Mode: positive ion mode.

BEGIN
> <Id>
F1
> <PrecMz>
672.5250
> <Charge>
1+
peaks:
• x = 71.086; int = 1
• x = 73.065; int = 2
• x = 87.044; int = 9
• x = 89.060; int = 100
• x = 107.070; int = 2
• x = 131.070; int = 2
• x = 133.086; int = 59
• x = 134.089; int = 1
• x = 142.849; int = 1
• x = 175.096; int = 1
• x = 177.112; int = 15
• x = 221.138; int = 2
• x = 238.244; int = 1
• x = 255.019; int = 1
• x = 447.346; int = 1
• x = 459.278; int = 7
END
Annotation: C34H74NO11+; most likely C34H70O11 as [M+NH4]+. No structure assigned. Class: Organooxygen compounds. Observed at 7.7 min.
Chance of each structure for C34H70O11 [M+NH4]+: CCCCCCCCCCCCCCOCCOCCOCCOCCOCCOCCOCCOCCOCCOCCO, p=28%; CCCCCCCCCCCCC(C)OCCOCCOCCOCCOCCOCCOCCOCCOCCOCCO (in silico), p=5%; not listed, p=67%

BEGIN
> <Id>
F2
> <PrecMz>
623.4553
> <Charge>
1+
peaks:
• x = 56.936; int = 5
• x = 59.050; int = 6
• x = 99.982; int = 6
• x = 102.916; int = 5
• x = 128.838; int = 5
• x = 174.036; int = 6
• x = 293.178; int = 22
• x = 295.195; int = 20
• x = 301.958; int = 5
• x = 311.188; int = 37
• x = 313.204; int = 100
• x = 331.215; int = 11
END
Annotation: No annotation. Observed at 7.7 min.

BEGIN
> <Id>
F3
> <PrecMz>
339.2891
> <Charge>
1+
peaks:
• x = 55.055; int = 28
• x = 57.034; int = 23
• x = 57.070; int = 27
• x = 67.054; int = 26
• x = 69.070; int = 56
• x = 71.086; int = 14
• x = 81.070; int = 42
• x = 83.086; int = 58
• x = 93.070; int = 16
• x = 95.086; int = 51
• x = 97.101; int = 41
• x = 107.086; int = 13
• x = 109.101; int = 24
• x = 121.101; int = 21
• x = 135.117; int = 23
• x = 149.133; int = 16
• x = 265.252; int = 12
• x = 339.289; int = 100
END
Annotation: Ion formula C21H39O3+; adduct and structure open. Class: Glycerolipids. Observed at 7.7 min.

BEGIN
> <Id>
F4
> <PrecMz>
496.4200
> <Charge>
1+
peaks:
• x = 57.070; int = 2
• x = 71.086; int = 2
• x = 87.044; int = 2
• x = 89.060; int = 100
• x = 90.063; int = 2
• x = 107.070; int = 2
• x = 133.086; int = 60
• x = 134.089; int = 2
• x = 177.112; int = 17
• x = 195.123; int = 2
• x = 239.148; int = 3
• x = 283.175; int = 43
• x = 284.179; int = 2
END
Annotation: C26H58NO7+; most likely C26H54O7 as [M+NH4]+. No structure assigned. Class: Organooxygen compounds. Observed at 7.8 min.
Chance of each structure for C26H54O7 [M+NH4]+: 3,6,9,12,15,18-Hexaoxadotriacontan-1-ol, CCCCCCCCCCCCCCOCCOCCOCCOCCOCCOCCO, p=30%; CCCCCCCCCCCCC(C)OCCOCCOCCOCCOCCOCCO (in silico), p=7%; not listed, p=63%

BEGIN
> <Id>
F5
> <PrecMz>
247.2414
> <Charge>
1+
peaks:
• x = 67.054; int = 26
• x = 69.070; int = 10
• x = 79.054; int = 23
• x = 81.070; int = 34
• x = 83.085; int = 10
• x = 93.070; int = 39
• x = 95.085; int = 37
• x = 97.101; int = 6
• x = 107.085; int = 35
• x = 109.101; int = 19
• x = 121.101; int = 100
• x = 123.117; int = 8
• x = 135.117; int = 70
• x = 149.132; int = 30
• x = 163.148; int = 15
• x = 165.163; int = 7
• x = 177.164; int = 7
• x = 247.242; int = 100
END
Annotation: Ion formula C18H31+; adduct and structure open. Observed at 7.8 min.

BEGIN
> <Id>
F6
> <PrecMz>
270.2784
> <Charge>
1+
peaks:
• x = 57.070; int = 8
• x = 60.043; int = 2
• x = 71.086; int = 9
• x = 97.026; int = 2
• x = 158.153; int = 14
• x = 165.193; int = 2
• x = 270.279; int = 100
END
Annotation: C17H36NO+; most likely C17H35NO as [M+H]+. No structure assigned. Observed at 7.9 min.
Chance of each structure for C17H35NO [M+H]+: N,N-bis(2-ethylhexyl)formamide, CCCCC(CC)CN(C=O)CC(CC)CCCC, p=28%; N,N-dioctylformamide, CCCCCCCCN(C=O)CCCCCCCC, p=6%; N-octylnonanamide, CCCCCCCCNC(=O)CCCCCCCC, p=4%; not listed, p=62%

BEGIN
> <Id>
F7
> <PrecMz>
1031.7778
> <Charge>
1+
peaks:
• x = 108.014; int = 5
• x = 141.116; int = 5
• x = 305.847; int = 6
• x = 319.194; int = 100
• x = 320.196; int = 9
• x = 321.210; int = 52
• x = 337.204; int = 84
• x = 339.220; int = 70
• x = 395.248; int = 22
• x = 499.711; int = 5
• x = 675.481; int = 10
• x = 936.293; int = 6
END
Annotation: Unknown. Observed at 7.9 min.

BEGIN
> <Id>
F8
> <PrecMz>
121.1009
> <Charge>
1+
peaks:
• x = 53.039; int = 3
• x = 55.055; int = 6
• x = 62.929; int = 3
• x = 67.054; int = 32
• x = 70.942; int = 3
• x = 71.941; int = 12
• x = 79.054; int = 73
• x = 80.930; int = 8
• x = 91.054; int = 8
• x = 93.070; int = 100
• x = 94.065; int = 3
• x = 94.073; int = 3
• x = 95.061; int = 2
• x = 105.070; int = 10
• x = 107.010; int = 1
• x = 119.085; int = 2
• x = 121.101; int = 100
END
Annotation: Ion formula C9H13+; adduct and structure open. Observed at 7.9 min.

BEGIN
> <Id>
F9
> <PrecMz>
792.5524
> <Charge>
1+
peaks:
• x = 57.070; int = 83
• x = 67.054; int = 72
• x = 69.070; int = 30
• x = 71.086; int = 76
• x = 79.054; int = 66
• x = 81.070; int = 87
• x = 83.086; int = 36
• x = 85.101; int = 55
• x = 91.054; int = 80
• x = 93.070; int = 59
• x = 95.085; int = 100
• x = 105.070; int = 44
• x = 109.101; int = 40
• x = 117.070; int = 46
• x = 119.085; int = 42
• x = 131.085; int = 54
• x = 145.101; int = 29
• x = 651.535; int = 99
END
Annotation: Ion formula C45H79NO8P+; adduct and structure open. Class: Glycerophospholipids. Observed at 8.2 min.

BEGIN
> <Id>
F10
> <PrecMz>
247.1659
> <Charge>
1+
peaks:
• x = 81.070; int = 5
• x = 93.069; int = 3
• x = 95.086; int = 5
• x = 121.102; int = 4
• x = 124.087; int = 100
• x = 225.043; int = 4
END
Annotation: Ion formula C12H19N6+; adduct and structure open. Observed at 8.3 min.

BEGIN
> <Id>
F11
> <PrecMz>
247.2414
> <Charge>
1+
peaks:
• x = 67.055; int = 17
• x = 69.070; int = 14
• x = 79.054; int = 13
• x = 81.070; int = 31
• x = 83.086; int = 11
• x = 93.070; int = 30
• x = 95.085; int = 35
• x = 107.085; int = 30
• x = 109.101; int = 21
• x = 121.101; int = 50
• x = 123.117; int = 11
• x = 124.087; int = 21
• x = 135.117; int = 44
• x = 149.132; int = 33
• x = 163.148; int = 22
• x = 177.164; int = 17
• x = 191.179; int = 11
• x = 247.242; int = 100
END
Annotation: Ion formula C18H31+; adduct and structure open. Observed at 8.3 min.

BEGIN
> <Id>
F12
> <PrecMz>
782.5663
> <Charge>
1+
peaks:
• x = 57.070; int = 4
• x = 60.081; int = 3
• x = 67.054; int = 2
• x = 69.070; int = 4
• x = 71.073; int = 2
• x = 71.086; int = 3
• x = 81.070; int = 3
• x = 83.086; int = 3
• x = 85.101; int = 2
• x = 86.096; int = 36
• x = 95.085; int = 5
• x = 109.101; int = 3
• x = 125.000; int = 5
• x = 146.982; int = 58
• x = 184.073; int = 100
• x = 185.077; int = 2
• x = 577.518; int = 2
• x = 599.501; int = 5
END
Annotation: Ion formula C42H82NNaO8P+; adduct and structure open. Class: Glycerophospholipids. Observed at 8.4 min.

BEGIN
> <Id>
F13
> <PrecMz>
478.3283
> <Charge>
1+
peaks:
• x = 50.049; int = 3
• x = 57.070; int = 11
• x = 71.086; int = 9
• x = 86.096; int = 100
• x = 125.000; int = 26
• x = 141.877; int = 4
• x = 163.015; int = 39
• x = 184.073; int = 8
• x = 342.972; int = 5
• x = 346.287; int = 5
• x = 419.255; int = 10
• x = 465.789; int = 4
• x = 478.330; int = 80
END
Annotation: Ion formula C24H49NO6P+; adduct and structure open. Class: Glycerophospholipids. Observed at 8.5 min.

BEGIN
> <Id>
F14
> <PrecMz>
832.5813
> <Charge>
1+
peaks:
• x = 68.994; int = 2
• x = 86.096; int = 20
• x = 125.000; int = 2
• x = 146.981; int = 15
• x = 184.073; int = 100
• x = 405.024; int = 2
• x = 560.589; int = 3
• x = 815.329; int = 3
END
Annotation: C48H83NO8P+; most likely C48H82NO8P as [M+H]+. No structure assigned. Class: Glycerophospholipids. Observed at 8.5 min.

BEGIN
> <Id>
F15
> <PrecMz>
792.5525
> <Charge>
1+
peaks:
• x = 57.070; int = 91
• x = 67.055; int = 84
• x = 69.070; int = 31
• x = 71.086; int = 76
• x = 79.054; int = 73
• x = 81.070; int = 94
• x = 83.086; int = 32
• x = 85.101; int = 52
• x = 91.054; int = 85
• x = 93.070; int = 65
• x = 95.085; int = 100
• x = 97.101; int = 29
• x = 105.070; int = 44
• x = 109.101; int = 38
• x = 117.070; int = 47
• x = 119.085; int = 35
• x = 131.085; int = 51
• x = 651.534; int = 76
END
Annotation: Fragments are those of a phosphatidylethanolamine. Mass fits PE 40:6, C45H78NO8P, as [M+H]+. Observed at 8.7 min.

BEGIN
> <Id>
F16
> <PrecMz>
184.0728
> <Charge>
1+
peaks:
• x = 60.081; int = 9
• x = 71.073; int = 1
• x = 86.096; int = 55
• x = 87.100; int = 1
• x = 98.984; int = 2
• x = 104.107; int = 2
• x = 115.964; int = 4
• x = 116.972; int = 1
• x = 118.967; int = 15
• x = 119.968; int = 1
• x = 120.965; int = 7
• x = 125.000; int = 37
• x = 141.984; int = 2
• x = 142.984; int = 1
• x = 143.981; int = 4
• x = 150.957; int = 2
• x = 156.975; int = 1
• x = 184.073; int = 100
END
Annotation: Ion formula C5H15NO4P+; adduct and structure open. Class: Organonitrogen compounds. Observed at 8.8 min.

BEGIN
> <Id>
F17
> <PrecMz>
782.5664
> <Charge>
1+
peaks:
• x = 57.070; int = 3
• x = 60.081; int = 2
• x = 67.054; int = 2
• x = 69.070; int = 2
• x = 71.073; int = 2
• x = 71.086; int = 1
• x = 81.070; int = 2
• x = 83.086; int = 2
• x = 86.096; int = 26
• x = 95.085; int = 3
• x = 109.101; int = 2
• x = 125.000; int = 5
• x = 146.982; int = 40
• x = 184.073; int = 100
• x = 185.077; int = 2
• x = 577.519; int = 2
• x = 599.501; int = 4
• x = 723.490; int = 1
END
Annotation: Ion formula C42H82NNaO8P+; adduct and structure open. Class: Glycerophospholipids. Observed at 8.9 min.

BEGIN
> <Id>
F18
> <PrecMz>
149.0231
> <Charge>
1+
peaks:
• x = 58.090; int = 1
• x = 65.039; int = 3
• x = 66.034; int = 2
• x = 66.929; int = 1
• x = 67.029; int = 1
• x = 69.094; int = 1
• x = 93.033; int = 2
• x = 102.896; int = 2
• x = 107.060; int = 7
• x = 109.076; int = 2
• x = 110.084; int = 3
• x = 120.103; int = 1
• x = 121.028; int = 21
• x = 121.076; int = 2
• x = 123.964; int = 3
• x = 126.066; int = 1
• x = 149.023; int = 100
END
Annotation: Ion formula C8H5O3+; adduct and structure open. Observed at 9.0 min.

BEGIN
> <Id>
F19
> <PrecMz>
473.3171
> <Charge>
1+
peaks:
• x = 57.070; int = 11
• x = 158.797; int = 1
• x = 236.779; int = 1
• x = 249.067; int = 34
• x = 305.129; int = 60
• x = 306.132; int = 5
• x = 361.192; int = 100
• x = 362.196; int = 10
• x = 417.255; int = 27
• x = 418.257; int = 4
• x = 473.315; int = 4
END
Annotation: C29H46O3P+; most likely C29H45O3P as [M+H]+. No structure assigned. Class: Benzene and substituted derivatives. Observed at 9.0 min.
Chance of each structure for C29H45O3P [M+H]+: CC(C)(C)c1ccc(OP(C)(=O)Oc2ccc(C(C)(C)C)cc2C(C)(C)C)c(C(C)(C)C)c1, p=25%; bis(2,4-ditert-butylphenyl) methyl phosphite, COP(Oc1ccc(C(C)(C)C)cc1C(C)(C)C)Oc1ccc(C(C)(C)C)cc1C(C)(C)C, p=14%; Cc1cc(C(C)(C)C)c(OP(O)Oc2ccc(C(C)(C)C)cc2C(C)(C)C)c(C(C)(C)C)c1, p=11%; not listed, p=50%

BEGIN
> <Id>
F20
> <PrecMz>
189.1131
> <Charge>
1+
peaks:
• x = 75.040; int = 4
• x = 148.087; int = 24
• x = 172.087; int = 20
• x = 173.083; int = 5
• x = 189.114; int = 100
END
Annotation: Ion formula C10H13N4+; adduct and structure open. Observed at 9.1 min.

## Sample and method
Sample origin: Mus musculus
Acquired on: Q Exactive
Preparation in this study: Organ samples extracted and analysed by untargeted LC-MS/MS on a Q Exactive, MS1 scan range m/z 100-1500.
Sex: female
Project: ABX 3D Mouse Plates 22-28
Tags: 3DMouse
